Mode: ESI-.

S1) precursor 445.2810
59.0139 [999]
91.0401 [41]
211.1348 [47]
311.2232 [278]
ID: Ion formula probably C23H41O8-. CE 27.5.
Fragment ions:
  59.0139 C2H3O2-
  91.0401 C3H7O3-
  211.1348 C12H19O3-
  311.2232 C18H31O4-

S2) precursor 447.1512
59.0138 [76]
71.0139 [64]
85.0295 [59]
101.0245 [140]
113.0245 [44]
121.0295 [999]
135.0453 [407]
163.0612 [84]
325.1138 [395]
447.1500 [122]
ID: Ion formula C19H27O12-; adduct and structure open. Class: Fatty Acyls. CE 27.5.
Fragment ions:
  59.0138 C2H3O2-
  71.0139 C3H3O2-
  85.0295 C4H5O2-
  101.0245 C4H5O3-
  113.0245 C5H5O3-
  121.0295 C7H5O2-
  135.0453 C8H7O2-
  163.0612 C6H11O5-
  325.1138 C12H21O10-
  447.1500 C19H27O12- precursor

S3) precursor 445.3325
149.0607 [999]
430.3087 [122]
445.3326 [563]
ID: Best formula C28H46O4 as [M-H]-; not identified further. CE 27.5.
Fragment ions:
  149.0607 C9H9O2-
  430.3087 C27H42O4-•
  445.3326 C28H45O4- precursor

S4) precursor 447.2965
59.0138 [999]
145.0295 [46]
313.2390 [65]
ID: Precursor ion composition C23H43O8-; no structure assigned. CE 27.5.
Fragment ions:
  59.0138 C2H3O2-
  145.0295 C9H5O2-
  313.2390 C18H33O4-

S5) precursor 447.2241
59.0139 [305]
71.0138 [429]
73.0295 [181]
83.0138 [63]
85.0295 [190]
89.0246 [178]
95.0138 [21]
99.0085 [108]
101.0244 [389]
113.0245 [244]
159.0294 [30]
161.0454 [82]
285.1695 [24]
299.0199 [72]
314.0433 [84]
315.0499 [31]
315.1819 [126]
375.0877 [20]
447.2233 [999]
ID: C21H35O10-; most likely C21H36O10 as [M-H]-. No structure assigned. Class: Prenol lipids. CE 27.5.
Fragment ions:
  59.0139 C2H3O2-
  71.0138 C3H3O2-
  73.0295 C3H5O2-
  83.0138 C4H3O2-
  85.0295 C4H5O2-
  89.0246 C3H5O3-
  95.0138 C5H3O2-
  99.0085 C4H3O3-
  101.0244 C4H5O3-
  113.0245 C5H5O3-
  159.0294 C6H7O5-
  161.0454 C6H9O5-
  315.1819 C16H27O6-
  447.2233 C21H35O10- precursor

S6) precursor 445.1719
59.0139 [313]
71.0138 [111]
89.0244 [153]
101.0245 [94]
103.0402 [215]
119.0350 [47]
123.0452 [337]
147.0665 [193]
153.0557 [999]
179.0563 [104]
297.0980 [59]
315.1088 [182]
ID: C20H29O11-; most likely C20H30O11 as [M-H]-. No structure assigned. Class: Organooxygen compounds. CE 27.5.
Fragment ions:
  59.0139 C2H3O2-
  71.0138 C3H3O2-
  89.0244 C3H5O3-
  101.0245 C4H5O3-
  103.0402 C4H7O3-
  119.0350 C4H7O4-
  123.0452 C7H7O2-
  147.0665 C6H11O4-
  153.0557 C8H9O3-
  179.0563 C6H11O6-
  297.0980 C14H17O7-
  315.1088 C14H19O8-

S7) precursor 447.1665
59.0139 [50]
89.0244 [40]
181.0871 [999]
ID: C23H27O9-; most likely C23H28O9 as [M-H]-. No structure assigned. CE 27.5.
Fragment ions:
  59.0139 C2H3O2-
  89.0244 C3H5O3-
  181.0871 C10H13O3-

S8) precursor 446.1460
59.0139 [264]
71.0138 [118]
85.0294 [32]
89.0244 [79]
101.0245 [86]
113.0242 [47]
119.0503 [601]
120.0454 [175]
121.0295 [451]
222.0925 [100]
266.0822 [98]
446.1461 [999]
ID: C22H24NO9-; most likely C22H25NO9 as [M-H]-. No structure assigned. CE 27.5.
Structure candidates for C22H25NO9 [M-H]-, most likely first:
  O=C(Cc1ccccc1)NC(OCC1OC(O)C(O)C(O)C1O)c1ccc(C(=O)O)cc1: 0.14
  O=C(Nc1ccc(CCOC2OC(CO)C(O)C(O)C2O)cc1)c1ccc2c(c1)OCO2: 0.08
  O=C(NC(c1ccccc1)C(O)C(=O)OC1OC(CO)C(O)C(O)C1O)c1ccccc1 (in silico): 0.03
  something else: 0.75
Fragment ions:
  59.0139 C2H3O2-
  71.0138 C3H3O2-
  85.0294 C4H5O2-
  89.0244 C3H5O3-
  101.0245 C4H5O3-
  113.0242 C5H5O3-
  119.0503 C8H7O-
  120.0454 C7H6NO-
  121.0295 C7H5O2-
  222.0925 C15H12NO-
  266.0822 C16H12NO3-
  446.1461 C22H24NO9- precursor

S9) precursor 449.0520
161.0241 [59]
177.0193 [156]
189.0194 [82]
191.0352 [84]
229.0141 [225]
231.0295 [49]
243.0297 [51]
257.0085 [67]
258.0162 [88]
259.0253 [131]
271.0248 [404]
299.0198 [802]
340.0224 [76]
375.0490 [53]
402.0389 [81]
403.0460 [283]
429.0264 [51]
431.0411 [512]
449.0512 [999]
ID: Ion formula C23H13O10-; adduct and structure open. CE 27.5.
Fragment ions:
  161.0241 C9H5O3-
  177.0193 C9H5O4-
  231.0295 C12H7O5-
  243.0297 C13H7O5-
  259.0253 C13H7O6-
  449.0512 C23H13O10- precursor

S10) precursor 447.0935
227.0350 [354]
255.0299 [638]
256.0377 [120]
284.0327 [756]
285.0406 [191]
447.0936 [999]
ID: Kaempferol-3-O-glucoside, C21H20O11, [M-H]-, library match (level 2). SMILES O=c1c(OC2OC(CO)C(O)C(O)C2O)c(-c2ccc(O)cc2)oc2cc(O)cc(O)c12 No standard was run, so an isomer is possible. Class: Phenylpropanoids and polyketides > Flavonoids. CE 27.5.
Fragment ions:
  227.0350 C13H7O4-
  256.0377 C14H8O5-•
  284.0327 C15H8O6-•
  285.0406 C15H9O6-
  447.0936 C21H19O11- precursor

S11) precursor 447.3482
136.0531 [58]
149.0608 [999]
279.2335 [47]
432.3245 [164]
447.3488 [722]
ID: C28H47O4-; most likely C28H48O4 as [M-H]-. No structure assigned. Class: Prenol lipids. CE 27.5.
Fragment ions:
  149.0608 C9H9O2-
  279.2335 C18H31O2-
  432.3245 C27H44O4-•
  447.3488 C28H47O4- precursor

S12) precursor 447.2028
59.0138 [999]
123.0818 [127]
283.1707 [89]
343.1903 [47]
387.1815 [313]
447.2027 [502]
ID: Ion formula C24H31O8-; adduct and structure open. CE 27.5.
Fragment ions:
  59.0138 C2H3O2-
  123.0818 C8H11O-
  283.1707 C19H23O2-
  387.1815 C22H27O6-
  447.2027 C24H31O8- precursor

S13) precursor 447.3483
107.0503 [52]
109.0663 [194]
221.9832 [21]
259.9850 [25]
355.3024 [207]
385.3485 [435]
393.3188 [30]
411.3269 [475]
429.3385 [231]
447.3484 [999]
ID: C28H47O4-; most likely C28H48O4 as [M-H]-. No structure assigned. Class: Steroids and steroid derivatives. CE 27.5.
Structure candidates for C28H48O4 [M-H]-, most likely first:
  ergost-7-ene-3beta, 5alpha, 6beta, 9alpha-tetrol, CC(C)C(C)CCC(C)C1CCC2C3=CC(O)C4(O)CC(O)CCC4(C)C3(O)CCC21C: 0.12
  CC(C)C(C)CCC(C)C1CCC2C(CC(=O)O)C(C3(C)CCC(O)CC3=O)CCC12C: 0.07
  CC(C)C(C)CCC(C)C1CC(O)C2C3=CC(O)C4(O)CC(O)CCC4(C)C3CCC12C: 0.04
  something else: 0.77
Fragment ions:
  107.0503 C7H7O-
  109.0663 C7H9O-
  385.3485 C27H45O-
  411.3269 C28H43O2-
  429.3385 C28H45O3-
  447.3484 C28H47O4- precursor

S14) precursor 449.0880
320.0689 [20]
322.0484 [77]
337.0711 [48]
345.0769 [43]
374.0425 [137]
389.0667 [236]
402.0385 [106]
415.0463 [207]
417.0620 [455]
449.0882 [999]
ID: Ion formula probably C24H17O9-. CE 27.5.
Fragment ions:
  322.0484 C18H10O6-•
  337.0711 C19H13O6-
  345.0769 C21H13O5-
  389.0667 C22H13O7-
  417.0620 C23H13O8-
  449.0882 C24H17O9- precursor

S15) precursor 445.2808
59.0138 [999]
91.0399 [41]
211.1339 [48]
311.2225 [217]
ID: Ion formula probably C23H41O8-. CE 27.5.
Fragment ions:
  59.0138 C2H3O2-
  91.0399 C3H7O3-
  211.1339 C12H19O3-
  311.2225 C18H31O4-

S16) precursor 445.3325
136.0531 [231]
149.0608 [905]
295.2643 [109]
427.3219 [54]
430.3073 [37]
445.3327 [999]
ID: C28H45O4- fits the precursor and fragments; [M-H]- of C28H46O4. Structure not assigned. CE 27.5.
Fragment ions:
  136.0531 C8H8O2-•
  149.0608 C9H9O2-
  295.2643 C19H35O2-
  427.3219 C28H43O3-
  445.3327 C28H45O4- precursor

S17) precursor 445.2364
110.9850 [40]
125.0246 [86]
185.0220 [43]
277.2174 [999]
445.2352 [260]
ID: C22H38O7P-; most likely C22H39O7P as [M-H]-. No structure assigned. Class: Glycerophospholipids. CE 27.5.
Structure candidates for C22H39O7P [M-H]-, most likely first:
  CCC=CCC=CCC=CCCCCCCCC(=O)OCC(O)COP(=O)(O)OC (in silico): 0.13
  CCC=CCC=CCC=CCCCCCCCC(=O)OC(CO)COP(=O)(O)OC (in silico): 0.04
  something else: 0.83
Fragment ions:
  110.9850 CH4O4P-
  125.0246 C6H5O3-
  185.0220 C4H10O6P-
  277.2174 C18H29O2-
  445.2352 C22H38O7P- precursor

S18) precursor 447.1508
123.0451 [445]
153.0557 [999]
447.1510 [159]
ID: C19H27O12-; most likely C19H28O12 as [M-H]-. No structure assigned. CE 27.5.
Structure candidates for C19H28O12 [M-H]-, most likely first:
  OCCc1ccc(OC2OC(COC3OCC(O)(CO)C3O)C(O)C(O)C2O)c(O)c1 (in silico): 0.08
  OCCc1ccc(O)c(OC2OC(COC3OCC(O)(CO)C3O)C(O)C(O)C2O)c1: 0.06
  something else: 0.86
Fragment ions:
  123.0451 C7H7O2-
  153.0557 C8H9O3-
  447.1510 C19H27O12- precursor

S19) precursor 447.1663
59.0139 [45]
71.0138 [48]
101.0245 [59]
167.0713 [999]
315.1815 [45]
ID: Ion formula C23H27O9-; adduct and structure open. CE 27.5.
Fragment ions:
  59.0139 C2H3O2-
  71.0138 C3H3O2-
  101.0245 C4H5O3-
  167.0713 C9H11O3-

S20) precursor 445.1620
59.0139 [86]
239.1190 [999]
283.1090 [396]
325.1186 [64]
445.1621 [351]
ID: C22H25N2O8-; most likely C22H26N2O8 as [M-H]-. No structure assigned. CE 27.5.
Fragment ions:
  59.0139 C2H3O2-
  239.1190 C15H15N2O-
  283.1090 C16H15N2O3-
  445.1621 C22H25N2O8- precursor

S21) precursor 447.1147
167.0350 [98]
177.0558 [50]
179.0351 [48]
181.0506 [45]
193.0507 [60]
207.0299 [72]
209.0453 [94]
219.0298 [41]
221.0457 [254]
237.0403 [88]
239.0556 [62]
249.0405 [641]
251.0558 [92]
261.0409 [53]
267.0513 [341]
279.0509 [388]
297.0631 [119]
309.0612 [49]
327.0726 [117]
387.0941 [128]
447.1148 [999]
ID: Ion formula C18H23O13-; adduct and structure open. CE 27.5.
Fragment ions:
  167.0350 C8H7O4-
  177.0558 C10H9O3-
  179.0351 C9H7O4-
  181.0506 C9H9O4-
  193.0507 C10H9O4-
  207.0299 C10H7O5-
  209.0453 C10H9O5-
  219.0298 C11H7O5-
  221.0457 C11H9O5-
  237.0403 C11H9O6-
  239.0556 C11H11O6-
  249.0405 C12H9O6-
  251.0558 C12H11O6-
  267.0513 C12H11O7-
  279.0509 C13H11O7-
  309.0612 C14H13O8-
  327.0726 C14H15O9-
  387.0941 C16H19O11-
  447.1148 C18H23O13- precursor

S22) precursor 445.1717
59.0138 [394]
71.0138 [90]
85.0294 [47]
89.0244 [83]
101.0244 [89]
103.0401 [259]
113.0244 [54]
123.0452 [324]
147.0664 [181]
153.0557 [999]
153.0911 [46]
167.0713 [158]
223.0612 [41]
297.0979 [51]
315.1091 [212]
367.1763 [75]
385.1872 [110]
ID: C20H29O11-; most likely C20H30O11 as [M-H]-. No structure assigned. Class: Organooxygen compounds. CE 27.5.
Fragment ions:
  59.0138 C2H3O2-
  71.0138 C3H3O2-
  85.0294 C4H5O2-
  89.0244 C3H5O3-
  101.0244 C4H5O3-
  103.0401 C4H7O3-
  113.0244 C5H5O3-
  123.0452 C7H7O2-
  147.0664 C6H11O4-
  153.0557 C8H9O3-
  167.0713 C9H11O3-
  223.0612 C11H11O5-
  297.0979 C14H17O7-
  315.1091 C14H19O8-
  367.1763 C19H27O7-

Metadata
Source given for the study: Taxus wallichiana var. chinensis
Instrument: Q Exactive
Project: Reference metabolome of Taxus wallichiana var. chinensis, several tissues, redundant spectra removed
